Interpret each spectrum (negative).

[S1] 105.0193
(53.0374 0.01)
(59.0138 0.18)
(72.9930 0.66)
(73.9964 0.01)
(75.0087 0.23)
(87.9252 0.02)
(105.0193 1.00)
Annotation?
Main product ions: 75.0087 C2H3O3-, 72.9930 C2HO3-, 59.0138 C2H3O2-. The ion is C3H5O4-. Estimated probability 1.00. CE 27.5.

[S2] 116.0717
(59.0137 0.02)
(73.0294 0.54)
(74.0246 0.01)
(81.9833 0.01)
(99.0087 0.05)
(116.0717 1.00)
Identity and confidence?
Likely formula C5H11NO2 ([M-H]-, ion C5H10NO2-). Class: Carboxylic acids and derivatives. Estimated probability 0.97. CE 27.5.

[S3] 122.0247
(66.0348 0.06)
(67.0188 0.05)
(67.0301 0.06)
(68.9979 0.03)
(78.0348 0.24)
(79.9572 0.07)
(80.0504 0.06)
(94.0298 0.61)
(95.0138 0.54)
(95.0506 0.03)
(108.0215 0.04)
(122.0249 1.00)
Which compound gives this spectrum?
Main product ions: 95.0138 C5H3O2-, 94.0298 C5H4NO-, 78.0348 C5H4N-, 66.0348 C4H4N-. Likely formula C6H5NO2 ([M-H]-, ion C6H4NO2-). Estimated probability 0.96. CE 27.5.
Candidates for C6H5NO2 [M-H]-, with the chance of each: O=C1C=CC(=NO)C=C1, p=0.34; 2-hydroxy-4-iminocyclohexa-2,5-dien-1-one, N=C1C=CC(=O)C(O)=C1, p=0.09; nicotinic acid, O=C(O)c1cccnc1, p=0.06; 5-iminocyclohex-2-ene-1,4-dione, N=C1CC(=O)C=CC1=O, p=0.03; other, p=0.48

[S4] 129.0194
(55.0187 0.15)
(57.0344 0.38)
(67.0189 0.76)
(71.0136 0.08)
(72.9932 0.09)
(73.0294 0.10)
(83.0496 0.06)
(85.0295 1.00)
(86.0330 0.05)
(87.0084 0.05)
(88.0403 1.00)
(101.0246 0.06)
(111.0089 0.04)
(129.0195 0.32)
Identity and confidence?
Main product ions: 85.0295 C4H5O2-, 67.0189 C4H3O-, 57.0344 C3H5O-, 55.0187 C3H3O-. Likely formula C5H6O4 ([M-H]-, ion C5H5O4-). Estimated probability 0.98. CE 27.5.
Candidates for C5H6O4 [M-H]-, with the chance of each: 3-hydroxy-2,3-dihydrofuran-5-carboxylic acid, O=C(O)C1=CC(O)CO1, p=0.21; 4-(hydroxymethyl)-3,6-dioxabicyclo[3.1.0]hexan-2-one, O=C1OC(CO)C2OC12, p=0.10; 5-hydroxy-3,7-dioxabicyclo[4.1.0]heptan-2-one, O=C1OCC(O)C2OC12, p=0.05; other, p=0.64

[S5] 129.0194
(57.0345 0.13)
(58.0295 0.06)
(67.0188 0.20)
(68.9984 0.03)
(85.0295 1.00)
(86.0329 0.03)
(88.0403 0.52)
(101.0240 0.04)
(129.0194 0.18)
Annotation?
Peaks explained: 101.0240 C4H5O3-, 85.0295 C4H5O2-, 67.0188 C4H3O-, 57.0345 C3H5O-. Likely formula C5H6O4 ([M-H]-, ion C5H5O4-). Estimated probability 0.96. CE 27.5.
Candidates for C5H6O4 [M-H]-, with the chance of each: 3-hydroxy-2,3-dihydrofuran-5-carboxylic acid, O=C(O)C1=CC(O)CO1, p=0.21; 4-(hydroxymethyl)-3,6-dioxabicyclo[3.1.0]hexan-2-one, O=C1OC(CO)C2OC12, p=0.10; 5-hydroxy-3,7-dioxabicyclo[4.1.0]heptan-2-one, O=C1OCC(O)C2OC12, p=0.05; other, p=0.64

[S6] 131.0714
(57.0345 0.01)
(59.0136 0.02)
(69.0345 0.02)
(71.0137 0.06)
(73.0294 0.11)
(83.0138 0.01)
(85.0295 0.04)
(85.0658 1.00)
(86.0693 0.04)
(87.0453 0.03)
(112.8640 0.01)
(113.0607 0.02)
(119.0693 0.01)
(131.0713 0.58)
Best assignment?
Fragment formulas: 85.0658 C5H9O-, 73.0294 C3H5O2-, 71.0137 C3H3O2-. The ion is C6H11O3-. Estimated probability 1.00. CE 27.5.

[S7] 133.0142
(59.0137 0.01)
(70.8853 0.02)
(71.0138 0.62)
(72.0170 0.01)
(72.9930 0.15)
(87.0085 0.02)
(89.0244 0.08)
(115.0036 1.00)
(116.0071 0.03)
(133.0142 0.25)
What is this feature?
The precursor loses H2O (water) to 115.0036, CO2 (carbon dioxide) to 89.0244, C2H4O2 (acetic acid) to 72.9930. [M-H]- of Malic acid (C4H6O5); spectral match. O=C(O)CC(O)C(=O)O. CE 27.5.

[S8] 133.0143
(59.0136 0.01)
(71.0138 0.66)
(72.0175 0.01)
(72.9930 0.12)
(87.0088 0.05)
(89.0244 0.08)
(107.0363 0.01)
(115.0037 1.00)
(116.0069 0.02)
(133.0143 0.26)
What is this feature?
Losses: H2O (water) to 115.0037, CO2 (carbon dioxide) to 89.0244, CH2O2 (formic acid (or H2O + CO)) to 87.0088. Malic acid, C4H6O5, [M-H]-, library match (level 2). SMILES O=C(O)CC(O)C(=O)O. CE 27.5.

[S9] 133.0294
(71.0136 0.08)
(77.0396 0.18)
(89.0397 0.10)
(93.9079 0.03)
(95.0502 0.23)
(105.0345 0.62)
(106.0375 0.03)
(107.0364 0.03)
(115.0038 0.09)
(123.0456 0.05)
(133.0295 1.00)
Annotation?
Fragment formulas: 105.0345 C7H5O-, 89.0397 C7H5-, 77.0396 C6H5-. The ion is C8H5O2-. Estimated probability 1.00. CE 27.5.

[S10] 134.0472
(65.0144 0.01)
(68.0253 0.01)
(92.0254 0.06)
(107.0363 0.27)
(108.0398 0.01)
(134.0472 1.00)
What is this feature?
Peaks explained: 107.0363 C4H3N4-, 92.0254 C4H2N3-. [M-H]- of C5H5N5: Adenine, Nc1nc[nH]c2ncnc1-2. Estimated probability 0.95. CE 27.5.
Candidates for C5H5N5 [M-H]-, with the chance of each: Adenine, Nc1nc[nH]c2ncnc1-2, p=0.95; other, p=0.05

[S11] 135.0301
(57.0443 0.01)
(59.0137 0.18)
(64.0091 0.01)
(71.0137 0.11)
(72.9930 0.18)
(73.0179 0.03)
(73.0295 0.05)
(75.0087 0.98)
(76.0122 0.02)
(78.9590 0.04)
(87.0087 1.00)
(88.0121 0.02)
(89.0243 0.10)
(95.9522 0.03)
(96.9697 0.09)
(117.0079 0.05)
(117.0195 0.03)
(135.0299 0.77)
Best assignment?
Assigned ions: 87.0087 C3H3O3-, 75.0087 C2H3O3-. The ion is C4H7O5-. Estimated probability 1.00. CE 27.5.

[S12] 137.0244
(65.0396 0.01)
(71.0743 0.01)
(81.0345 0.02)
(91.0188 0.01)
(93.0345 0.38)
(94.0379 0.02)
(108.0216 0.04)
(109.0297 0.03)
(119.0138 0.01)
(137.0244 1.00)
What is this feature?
Neutral losses: CO (carbon monoxide) to 109.0297, CO2 (carbon dioxide) to 93.0345. [M-H]-, C7H6O3, O=C(O)c1ccc(O)cc1, 4-Hydroxybenzoic acid [level 2]. CE 27.5.

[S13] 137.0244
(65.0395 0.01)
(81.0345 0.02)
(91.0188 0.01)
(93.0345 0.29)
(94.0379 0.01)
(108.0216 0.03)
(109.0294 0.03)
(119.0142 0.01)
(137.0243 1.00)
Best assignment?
The precursor loses CO (carbon monoxide) to 109.0294, CO2 (carbon dioxide) to 93.0345. Neutral formula C7H6O3 ([M-H]-); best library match 4-Hydroxybenzoic acid, SMILES O=C(O)c1ccc(O)cc1. CE 27.5.

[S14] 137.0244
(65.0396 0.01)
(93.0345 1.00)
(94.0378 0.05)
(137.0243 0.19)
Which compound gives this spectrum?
Likely formula C7H6O3 ([M-H]-, ion C7H5O3-). Estimated probability 0.99. CE 27.5.
Candidates for C7H6O3 [M-H]-, with the chance of each: Salicylic acid, O=C(O)c1ccccc1O, p=0.43; 4-oxocyclohexa-2,5-diene-1-carboxylic acid, O=C1C=CC(C(=O)O)C=C1, p=0.12; O=C(O)C1=CC(=CO)C=C1, p=0.08; 3-hydroxybenzoic acid, O=C(O)c1cccc(O)c1, p=0.07; other, p=0.30

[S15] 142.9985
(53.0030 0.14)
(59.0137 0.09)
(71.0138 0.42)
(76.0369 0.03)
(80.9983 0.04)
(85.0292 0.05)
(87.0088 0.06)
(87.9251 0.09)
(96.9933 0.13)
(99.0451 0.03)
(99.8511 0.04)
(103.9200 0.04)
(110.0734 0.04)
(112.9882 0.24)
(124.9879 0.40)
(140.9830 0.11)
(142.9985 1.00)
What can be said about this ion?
Assigned ions: 112.9882 C4HO4-, 71.0138 C3H3O2-, 53.0030 C3HO-. The ion is C5H3O5-. Estimated probability 1.00. CE 27.5.

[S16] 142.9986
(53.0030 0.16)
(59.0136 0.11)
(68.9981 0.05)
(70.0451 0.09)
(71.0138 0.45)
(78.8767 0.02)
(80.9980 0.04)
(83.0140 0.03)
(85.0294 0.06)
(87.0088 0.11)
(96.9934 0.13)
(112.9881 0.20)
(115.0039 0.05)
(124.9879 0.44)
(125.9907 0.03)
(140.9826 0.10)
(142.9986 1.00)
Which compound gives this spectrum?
Fragment formulas: 112.9881 C4HO4-, 71.0138 C3H3O2-. The ion is C5H3O5-. Estimated probability 1.00. CE 27.5.

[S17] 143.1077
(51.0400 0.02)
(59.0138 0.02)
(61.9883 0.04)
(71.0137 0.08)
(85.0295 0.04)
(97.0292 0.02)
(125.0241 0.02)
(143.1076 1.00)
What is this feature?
Main product ions: 85.0295 C4H5O2-, 71.0137 C3H3O2-, 59.0138 C2H3O2-. The ion is C8H15O2-. Estimated probability 1.00. CE 27.5.

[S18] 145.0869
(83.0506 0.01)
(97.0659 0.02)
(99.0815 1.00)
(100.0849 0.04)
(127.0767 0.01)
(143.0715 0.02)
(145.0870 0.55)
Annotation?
The ion is C7H13O3-. Estimated probability 1.00. CE 27.5.

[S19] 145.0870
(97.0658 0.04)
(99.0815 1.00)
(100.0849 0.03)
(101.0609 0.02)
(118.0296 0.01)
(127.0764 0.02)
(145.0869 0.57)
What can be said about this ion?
The ion is C7H13O3-. Estimated probability 1.00. CE 27.5.

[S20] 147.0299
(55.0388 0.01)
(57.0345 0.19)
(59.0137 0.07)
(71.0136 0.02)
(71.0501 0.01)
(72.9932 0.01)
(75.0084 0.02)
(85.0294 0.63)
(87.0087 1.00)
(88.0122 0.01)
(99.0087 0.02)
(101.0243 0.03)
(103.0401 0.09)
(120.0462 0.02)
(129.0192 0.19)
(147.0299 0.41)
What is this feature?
Assigned ions: 129.0192 C5H5O4-, 103.0401 C4H7O3-, 87.0087 C3H3O3-, 85.0294 C4H5O2-, 59.0137 C2H3O2-, 57.0345 C3H5O-. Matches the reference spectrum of Citramalic acid. Formula C5H8O5, ion [M-H]-, structure CC(O)(CC(=O)O)C(=O)O. CE 27.5.

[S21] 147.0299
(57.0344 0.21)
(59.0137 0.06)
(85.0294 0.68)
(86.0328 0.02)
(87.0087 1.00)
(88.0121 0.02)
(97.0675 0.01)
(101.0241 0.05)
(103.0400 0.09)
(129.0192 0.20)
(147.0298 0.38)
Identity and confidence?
Fragments: 129.0192 C5H5O4-, 103.0400 C4H7O3-, 87.0087 C3H3O3-, 85.0294 C4H5O2-, 59.0137 C2H3O2-, 57.0344 C3H5O-. The ion is C5H7O5-. Estimated probability 1.00. CE 27.5.

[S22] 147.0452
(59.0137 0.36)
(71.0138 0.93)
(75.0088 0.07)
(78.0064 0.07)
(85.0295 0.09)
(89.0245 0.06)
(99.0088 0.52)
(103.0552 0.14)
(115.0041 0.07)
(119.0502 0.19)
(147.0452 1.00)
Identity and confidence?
The ion is C9H7O2-. Estimated probability 1.00. CE 27.5.

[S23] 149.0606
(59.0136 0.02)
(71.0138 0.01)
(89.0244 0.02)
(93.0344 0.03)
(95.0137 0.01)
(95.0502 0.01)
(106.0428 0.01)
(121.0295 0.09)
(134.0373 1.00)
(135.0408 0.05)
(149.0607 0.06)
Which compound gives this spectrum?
The ion is C9H9O2-. Estimated probability 1.00. CE 27.5.

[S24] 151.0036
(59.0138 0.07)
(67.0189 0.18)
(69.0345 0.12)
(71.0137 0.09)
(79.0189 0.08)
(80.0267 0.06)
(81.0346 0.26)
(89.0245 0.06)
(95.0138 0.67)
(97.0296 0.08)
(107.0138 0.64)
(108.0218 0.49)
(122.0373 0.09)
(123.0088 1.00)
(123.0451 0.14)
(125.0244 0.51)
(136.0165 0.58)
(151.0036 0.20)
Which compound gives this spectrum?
Fragments: 95.0138 C5H3O2-, 79.0189 C5H3O-, 67.0189 C4H3O-. Likely formula C7H4O4 ([M-H]-, ion C7H3O4-). Estimated probability 0.95. CE 27.5.
Candidates for C7H4O4 [M-H]-, with the chance of each: 2,5-dihydroxy-7-oxabicyclo[4.2.0]octa-1,3,5-trien-8-one, O=C1Oc2c(O)ccc(O)c21, p=0.06; 2,3-dihydroxy-7-oxabicyclo[4.2.0]octa-1(6),2,4-trien-8-one, O=C1Oc2ccc(O)c(O)c21, p=0.04; other, p=0.90

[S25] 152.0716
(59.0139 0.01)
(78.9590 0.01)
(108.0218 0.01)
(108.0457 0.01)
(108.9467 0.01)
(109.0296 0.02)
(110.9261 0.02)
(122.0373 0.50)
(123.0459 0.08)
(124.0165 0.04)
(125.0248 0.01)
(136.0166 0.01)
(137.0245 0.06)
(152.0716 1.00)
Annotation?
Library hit: Dopamine; C8H11NO2; [M-H]-; NCCc1ccc(O)c(O)c1. CE 27.5.

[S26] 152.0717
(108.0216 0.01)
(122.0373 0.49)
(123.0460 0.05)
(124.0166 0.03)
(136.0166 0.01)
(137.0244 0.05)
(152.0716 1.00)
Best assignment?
Dopamine, C8H11NO2, [M-H]-, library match (level 2). SMILES NCCc1ccc(O)c(O)c1. CE 27.5.

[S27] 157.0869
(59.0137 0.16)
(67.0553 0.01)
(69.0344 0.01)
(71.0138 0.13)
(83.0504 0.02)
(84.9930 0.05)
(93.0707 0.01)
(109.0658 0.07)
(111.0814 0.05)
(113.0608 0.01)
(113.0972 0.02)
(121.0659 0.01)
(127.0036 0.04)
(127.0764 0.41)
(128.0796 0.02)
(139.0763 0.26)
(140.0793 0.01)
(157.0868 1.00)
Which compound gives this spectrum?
Assigned ions: 139.0763 C8H11O2-, 127.0764 C7H11O2-. The ion is C8H13O3-. Estimated probability 1.00. CE 27.5.

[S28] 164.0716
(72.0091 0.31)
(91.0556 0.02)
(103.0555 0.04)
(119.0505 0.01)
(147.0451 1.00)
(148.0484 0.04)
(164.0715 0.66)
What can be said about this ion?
Fragment formulas: 147.0451 C9H7O2-, 72.0091 C2H2NO2-. [M-H]- of C9H11NO2: Phenylalanine, NC(Cc1ccccc1)C(=O)O. Class: Carboxylic acids and derivatives. Estimated probability 0.97. CE 27.5.
Candidates for C9H11NO2 [M-H]-, with the chance of each: Phenylalanine, NC(Cc1ccccc1)C(=O)O, p=0.97; other, p=0.03

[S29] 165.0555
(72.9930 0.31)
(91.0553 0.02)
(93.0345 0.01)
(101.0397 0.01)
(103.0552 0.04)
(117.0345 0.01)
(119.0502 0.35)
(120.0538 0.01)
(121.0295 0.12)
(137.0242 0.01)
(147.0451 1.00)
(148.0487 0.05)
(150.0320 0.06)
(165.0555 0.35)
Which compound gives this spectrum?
Losses: H2O (water) to 147.0451, CH2O2 (formic acid (or H2O + CO)) to 119.0502, C7H8 (toluene) to 72.9930. Neutral formula C9H10O3 ([M-H]-); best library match 3-phenyllactic acid, SMILES O=C(O)C(O)Cc1ccccc1. Alternative with the same formula: Tropic acid (O=C(O)C(CO)c1ccccc1). CE 27.5.

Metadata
Species named by the depositors: Bassia scoparia
Mass spectrometer: Q Exactive
Title: Reference metabolome of Bassia scoparia, several tissues, redundant spectra removed
